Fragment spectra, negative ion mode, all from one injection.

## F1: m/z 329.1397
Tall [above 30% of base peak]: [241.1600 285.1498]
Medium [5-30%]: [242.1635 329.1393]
The ion is C19H21O5-. Estimated probability 0.95. Collision energy 27.5.
Peak formulas, by exact mass: 329.1393 C19H21O5- (precursor); 285.1498 C18H21O3-; 241.1600 C17H21O-

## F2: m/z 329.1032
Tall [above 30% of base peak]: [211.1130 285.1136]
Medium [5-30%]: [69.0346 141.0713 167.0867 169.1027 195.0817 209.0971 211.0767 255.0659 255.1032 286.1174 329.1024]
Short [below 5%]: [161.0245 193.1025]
Best ion formula, uncertain: C18H17O6-. Estimated probability 0.81. Collision energy 27.5.
Peak formulas, by exact mass: 329.1024 C18H17O6- (precursor); 285.1136 C17H17O4-; 255.1032 C16H15O3-; 255.0659 C15H11O4-; 211.1130 C15H15O-; 211.0767 C14H11O2-; 209.0971 C15H13O-; 195.0817 C14H11O-; 193.1025 C15H13-; 169.1027 C13H13-; 167.0867 C13H11-; 161.0245 C9H5O3-; 141.0713 C11H9-; 69.0346 C4H5O-

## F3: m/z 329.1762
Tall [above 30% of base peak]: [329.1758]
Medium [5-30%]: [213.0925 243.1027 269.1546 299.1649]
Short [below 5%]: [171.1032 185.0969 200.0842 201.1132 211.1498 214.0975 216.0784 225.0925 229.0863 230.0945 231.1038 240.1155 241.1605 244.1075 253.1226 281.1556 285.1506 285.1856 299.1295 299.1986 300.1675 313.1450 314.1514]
The ion is C20H25O4-. Estimated probability 1.00. Collision energy 27.5.
Peak formulas, by exact mass: 329.1758 C20H25O4- (precursor); 313.1450 C19H21O4-; 299.1649 C19H23O3-; 299.1295 C18H19O4-; 285.1856 C19H25O2-; 285.1506 C18H21O3-; 281.1556 C19H21O2-; 269.1546 C18H21O2-; 243.1027 C15H15O3-; 241.1605 C17H21O-; 231.1038 C14H15O3-; 230.0945 C14H14O3-•; 229.0863 C14H13O3-; 225.0925 C15H13O2-; 213.0925 C14H13O2-; 211.1498 C16H19-; 201.1132 C10H17O4-; 200.0842 C13H12O2-•; 185.0969 C13H13O-; 171.1032 C9H15O3-

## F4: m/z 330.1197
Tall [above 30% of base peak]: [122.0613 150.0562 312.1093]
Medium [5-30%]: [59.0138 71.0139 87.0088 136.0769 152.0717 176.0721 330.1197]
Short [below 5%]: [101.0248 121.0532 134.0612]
Likely formula C14H21NO8 ([M-H]-, ion C14H20NO8-). Likely class: Pyridines and derivatives. Estimated probability 0.98. Collision energy 27.5.
Peak formulas, by exact mass: 330.1197 C14H20NO8- (precursor); 312.1093 C14H18NO7-; 176.0721 C10H10NO2-; 152.0717 C8H10NO2-; 150.0562 C8H8NO2-; 136.0769 C8H10NO-; 134.0612 C8H8NO-; 122.0613 C7H8NO-; 101.0248 C4H5O3-; 87.0088 C3H3O3-; 71.0139 C3H3O2-; 59.0138 C2H3O2-
Ranked candidates for C14H21NO8 [M-H]-: 26% Pyridoxine + O-Hex, Cc1ncc(COC2OC(CO)C(O)C(O)C2O)c(CO)c1O; 12% Cc1ncc(COC2(CO)OC(CO)C(O)C2O)c(CO)c1O; 7% Cc1ncc(COCC2OC(O)C(O)C(O)C2O)c(CO)c1O; 55% not listed

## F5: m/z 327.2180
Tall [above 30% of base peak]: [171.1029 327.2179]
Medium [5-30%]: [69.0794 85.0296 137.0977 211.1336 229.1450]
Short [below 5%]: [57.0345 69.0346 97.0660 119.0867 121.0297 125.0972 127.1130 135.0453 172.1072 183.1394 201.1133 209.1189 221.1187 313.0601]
[M-H]- of C18H32O5. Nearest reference: FA 18:2;O3; the fit is partial. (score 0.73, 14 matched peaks). Collision energy 27.5.
Peak formulas, by exact mass: 327.2179 C18H31O5- (precursor); 229.1450 C12H21O4-; 211.1336 C12H19O3-; 209.1189 C12H17O3-; 183.1394 C11H19O2-; 171.1029 C9H15O3-; 137.0977 C9H13O-; 127.1130 C8H15O-; 125.0972 C8H13O-; 97.0660 C6H9O-; 85.0296 C4H5O2-

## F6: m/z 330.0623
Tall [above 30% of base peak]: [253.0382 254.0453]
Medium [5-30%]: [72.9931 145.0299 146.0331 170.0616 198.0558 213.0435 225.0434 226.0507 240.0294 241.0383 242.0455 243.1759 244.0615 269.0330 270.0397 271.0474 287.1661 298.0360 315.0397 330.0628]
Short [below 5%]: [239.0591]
Likely formula C16H13NO7 ([M-H]-, ion C16H12NO7-). Estimated probability 0.97. Collision energy 27.5.
Peak formulas, by exact mass: 330.0628 C16H12NO7- (precursor); 315.0397 C15H9NO7-•; 298.0360 C15H8NO6-; 254.0453 C14H8NO4-; 244.0615 C13H10NO4-; 242.0455 C13H8NO4-; 241.0383 C13H7NO4-•; 226.0507 C13H8NO3-; 198.0558 C12H8NO2-; 170.0616 C11H8NO-; 145.0299 C9H5O2-; 72.9931 C2HO3-

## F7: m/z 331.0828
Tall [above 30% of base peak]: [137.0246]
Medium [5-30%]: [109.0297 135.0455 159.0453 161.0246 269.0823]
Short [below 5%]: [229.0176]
Likely formula C17H16O7 ([M-H]-, ion C17H15O7-). Estimated probability 0.92. Collision energy 27.5.
Peak formulas, by exact mass: 269.0823 C16H13O4-; 161.0246 C9H5O3-; 159.0453 C10H7O2-; 137.0246 C7H5O3-; 135.0455 C8H7O2-; 109.0297 C6H5O2-

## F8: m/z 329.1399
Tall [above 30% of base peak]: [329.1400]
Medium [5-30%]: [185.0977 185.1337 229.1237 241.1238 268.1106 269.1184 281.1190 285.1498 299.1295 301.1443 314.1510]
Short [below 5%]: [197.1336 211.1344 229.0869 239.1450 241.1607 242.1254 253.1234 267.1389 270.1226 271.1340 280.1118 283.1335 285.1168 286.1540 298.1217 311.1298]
The ion is C19H21O5-. Estimated probability 1.00. Collision energy 27.5.
Peak formulas, by exact mass: 329.1400 C19H21O5- (precursor); 311.1298 C19H19O4-; 301.1443 C18H21O4-; 299.1295 C18H19O4-; 285.1498 C18H21O3-; 283.1335 C18H19O3-; 281.1190 C18H17O3-; 280.1118 C18H16O3-•; 271.1340 C17H19O3-; 269.1184 C17H17O3-; 268.1106 C17H16O3-•; 267.1389 C18H19O2-; 253.1234 C17H17O2-; 241.1607 C17H21O-; 241.1238 C16H17O2-; 239.1450 C17H19O-; 229.1237 C15H17O2-; 229.0869 C14H13O3-; 197.1336 C15H17-; 185.1337 C14H17-; 185.0977 C13H13O-

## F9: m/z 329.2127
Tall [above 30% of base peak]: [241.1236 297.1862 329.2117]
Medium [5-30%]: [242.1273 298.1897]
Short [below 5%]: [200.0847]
Likely formula C21H30O3 ([M-H]-, ion C21H29O3-). Estimated probability 0.97. Collision energy 27.5.
Peak formulas, by exact mass: 329.2117 C21H29O3- (precursor); 297.1862 C20H25O2-; 241.1236 C16H17O2-
Ranked candidates for C21H30O3 [M-H]-: 15% Przewalskin C, COC1CC2C(=CCCC2(C)C)Cc2c1cc(C(C)C)c(O)c2O; 85% not listed

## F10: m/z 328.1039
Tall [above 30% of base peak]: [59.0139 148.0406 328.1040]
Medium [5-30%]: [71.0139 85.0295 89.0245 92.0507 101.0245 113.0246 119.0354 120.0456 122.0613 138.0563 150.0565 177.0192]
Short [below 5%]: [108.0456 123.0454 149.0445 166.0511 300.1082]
Likely formula C14H19NO8 ([M-H]-, ion C14H18NO8-). Estimated probability 0.99. Collision energy 27.5.
Peak formulas, by exact mass: 328.1040 C14H18NO8- (precursor); 177.0192 C9H5O4-; 166.0511 C8H8NO3-; 150.0565 C8H8NO2-; 148.0406 C8H6NO2-; 138.0563 C7H8NO2-; 123.0454 C7H7O2-; 122.0613 C7H8NO-; 120.0456 C7H6NO-; 119.0354 C4H7O4-; 113.0246 C5H5O3-; 108.0456 C6H6NO-; 101.0245 C4H5O3-; 92.0507 C6H6N-; 89.0245 C3H5O3-; 85.0295 C4H5O2-; 71.0139 C3H3O2-; 59.0139 C2H3O2-
Ranked candidates for C14H19NO8 [M-H]-: 13% Cc1ncc(COC2OC(CO)C(O)C(O)C2O)c(C=O)c1O (in silico); 9% Lithospermoside, N#CC=C1C=CC(O)C(O)C1OC1OC(CO)C(O)C(O)C1O; 78% not listed

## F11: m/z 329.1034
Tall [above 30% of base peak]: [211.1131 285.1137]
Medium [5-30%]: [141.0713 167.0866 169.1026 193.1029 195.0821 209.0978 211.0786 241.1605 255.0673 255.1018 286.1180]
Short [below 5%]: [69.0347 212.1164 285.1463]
Best ion formula, uncertain: C18H17O6-. Estimated probability 0.81. Collision energy 27.5.
Peak formulas, by exact mass: 285.1137 C17H17O4-; 255.0673 C15H11O4-; 211.1131 C15H15O-; 209.0978 C15H13O-; 195.0821 C14H11O-; 193.1029 C15H13-; 169.1026 C13H13-; 167.0866 C13H11-; 141.0713 C11H9-; 69.0347 C4H5O-

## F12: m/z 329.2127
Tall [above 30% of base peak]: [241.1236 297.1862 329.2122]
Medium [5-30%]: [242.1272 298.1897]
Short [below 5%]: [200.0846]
Likely formula C21H30O3 ([M-H]-, ion C21H29O3-). Estimated probability 0.97. Collision energy 27.5.
Peak formulas, by exact mass: 329.2122 C21H29O3- (precursor); 297.1862 C20H25O2-; 241.1236 C16H17O2-
Ranked candidates for C21H30O3 [M-H]-: 15% Przewalskin C, COC1CC2C(=CCCC2(C)C)Cc2c1cc(C(C)C)c(O)c2O; 85% not listed

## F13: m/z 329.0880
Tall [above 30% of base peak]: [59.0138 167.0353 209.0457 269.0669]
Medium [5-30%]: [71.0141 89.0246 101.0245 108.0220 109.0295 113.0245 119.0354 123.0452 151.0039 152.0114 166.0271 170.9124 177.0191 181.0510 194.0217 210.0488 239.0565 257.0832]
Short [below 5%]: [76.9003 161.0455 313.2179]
The ion is C14H17O9-. Estimated probability 1.00. Collision energy 27.5.
Peak formulas, by exact mass: 269.0669 C12H13O7-; 239.0565 C11H11O6-; 209.0457 C10H9O5-; 194.0217 C9H6O5-•; 181.0510 C9H9O4-; 177.0191 C9H5O4-; 167.0353 C8H7O4-; 166.0271 C8H6O4-•; 161.0455 C6H9O5-; 152.0114 C7H4O4-•; 123.0452 C7H7O2-; 119.0354 C4H7O4-; 113.0245 C5H5O3-; 109.0295 C6H5O2-; 108.0220 C6H4O2-•; 101.0245 C4H5O3-; 89.0246 C3H5O3-; 71.0141 C3H3O2-; 59.0138 C2H3O2-

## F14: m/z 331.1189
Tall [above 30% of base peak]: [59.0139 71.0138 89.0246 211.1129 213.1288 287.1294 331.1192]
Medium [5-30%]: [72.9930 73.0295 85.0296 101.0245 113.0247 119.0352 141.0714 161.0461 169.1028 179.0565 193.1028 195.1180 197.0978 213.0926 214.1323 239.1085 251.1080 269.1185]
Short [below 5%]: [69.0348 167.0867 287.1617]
Likely formula C18H20O6 ([M-H]-, ion C18H19O6-). Estimated probability 0.98. Collision energy 27.5.
Peak formulas, by exact mass: 331.1192 C18H19O6- (precursor); 287.1294 C17H19O4-; 269.1185 C17H17O3-; 251.1080 C17H15O2-; 239.1085 C16H15O2-; 213.1288 C15H17O-; 213.0926 C14H13O2-; 211.1129 C15H15O-; 197.0978 C14H13O-; 195.1180 C15H15-; 193.1028 C15H13-; 179.0565 C6H11O6-; 169.1028 C13H13-; 167.0867 C13H11-; 161.0461 C6H9O5-; 141.0714 C11H9-; 119.0352 C4H7O4-; 113.0247 C5H5O3-; 101.0245 C4H5O3-; 89.0246 C3H5O3-; 85.0296 C4H5O2-; 73.0295 C3H5O2-; 72.9930 C2HO3-; 71.0138 C3H3O2-; 69.0348 C4H5O-; 59.0139 C2H3O2-

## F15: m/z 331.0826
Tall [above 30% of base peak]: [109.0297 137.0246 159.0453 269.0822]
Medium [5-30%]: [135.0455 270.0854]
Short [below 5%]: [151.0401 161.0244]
Likely formula C17H16O7 ([M-H]-, ion C17H15O7-). Estimated probability 0.92. Collision energy 27.5.
Peak formulas, by exact mass: 269.0822 C16H13O4-; 161.0244 C9H5O3-; 159.0453 C10H7O2-; 151.0401 C8H7O3-; 137.0246 C7H5O3-; 135.0455 C8H7O2-; 109.0297 C6H5O2-

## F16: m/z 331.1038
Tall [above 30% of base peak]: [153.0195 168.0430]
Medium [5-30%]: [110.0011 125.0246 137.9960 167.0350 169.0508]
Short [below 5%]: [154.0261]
The ion is C14H19O9-. Estimated probability 1.00. Collision energy 27.5.
Peak formulas, by exact mass: 169.0508 C8H9O4-; 168.0430 C8H8O4-•; 167.0350 C8H7O4-; 153.0195 C7H5O4-; 125.0246 C6H5O3-

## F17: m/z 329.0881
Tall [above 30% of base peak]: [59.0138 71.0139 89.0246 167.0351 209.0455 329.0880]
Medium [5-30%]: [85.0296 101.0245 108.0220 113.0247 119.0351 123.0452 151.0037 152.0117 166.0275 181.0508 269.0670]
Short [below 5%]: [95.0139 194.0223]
The ion is C14H17O9-. Estimated probability 1.00. Collision energy 27.5.
Peak formulas, by exact mass: 329.0880 C14H17O9- (precursor); 269.0670 C12H13O7-; 209.0455 C10H9O5-; 181.0508 C9H9O4-; 167.0351 C8H7O4-; 123.0452 C7H7O2-; 119.0351 C4H7O4-; 113.0247 C5H5O3-; 101.0245 C4H5O3-; 95.0139 C5H3O2-; 89.0246 C3H5O3-; 85.0296 C4H5O2-; 71.0139 C3H3O2-; 59.0138 C2H3O2-

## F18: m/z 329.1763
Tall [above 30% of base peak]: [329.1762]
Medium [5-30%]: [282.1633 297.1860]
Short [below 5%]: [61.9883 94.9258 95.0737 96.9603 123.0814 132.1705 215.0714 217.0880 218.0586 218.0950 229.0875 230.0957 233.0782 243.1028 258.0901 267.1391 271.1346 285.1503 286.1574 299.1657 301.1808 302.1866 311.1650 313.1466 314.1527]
The ion is C20H25O4-. Estimated probability 1.00. Collision energy 27.5.
Peak formulas, by exact mass: 329.1762 C20H25O4- (precursor); 314.1527 C19H22O4-•; 311.1650 C20H23O3-; 301.1808 C19H25O3-; 299.1657 C19H23O3-; 286.1574 C18H22O3-•; 285.1503 C18H21O3-; 282.1633 C19H22O2-•; 271.1346 C17H19O3-; 267.1391 C18H19O2-; 258.0901 C15H14O4-•; 243.1028 C15H15O3-; 230.0957 C14H14O3-•; 229.0875 C14H13O3-; 218.0950 C13H14O3-•; 218.0586 C12H10O4-•; 217.0880 C13H13O3-; 215.0714 C13H11O3-; 123.0814 C8H11O-

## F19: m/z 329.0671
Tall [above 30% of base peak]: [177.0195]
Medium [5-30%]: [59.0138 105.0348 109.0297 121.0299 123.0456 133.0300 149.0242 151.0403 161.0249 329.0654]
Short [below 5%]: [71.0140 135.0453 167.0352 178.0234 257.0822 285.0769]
The ion is C17H13O7-. Estimated probability 1.00. Collision energy 27.5.
Peak formulas, by exact mass: 329.0654 C17H13O7- (precursor); 285.0769 C16H13O5-; 257.0822 C15H13O4-; 177.0195 C9H5O4-; 167.0352 C8H7O4-; 161.0249 C9H5O3-; 151.0403 C8H7O3-; 149.0242 C8H5O3-; 135.0453 C8H7O2-; 133.0300 C8H5O2-; 123.0456 C7H7O2-; 121.0299 C7H5O2-; 109.0297 C6H5O2-; 105.0348 C7H5O-; 71.0140 C3H3O2-; 59.0138 C2H3O2-

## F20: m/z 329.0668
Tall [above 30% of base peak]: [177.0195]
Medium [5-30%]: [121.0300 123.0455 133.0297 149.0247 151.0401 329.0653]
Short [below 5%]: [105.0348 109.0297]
The ion is C17H13O7-. Estimated probability 1.00. Collision energy 27.5.
Peak formulas, by exact mass: 329.0653 C17H13O7- (precursor); 177.0195 C9H5O4-; 151.0401 C8H7O3-; 149.0247 C8H5O3-; 133.0297 C8H5O2-; 123.0455 C7H7O2-; 121.0300 C7H5O2-; 109.0297 C6H5O2-; 105.0348 C7H5O-
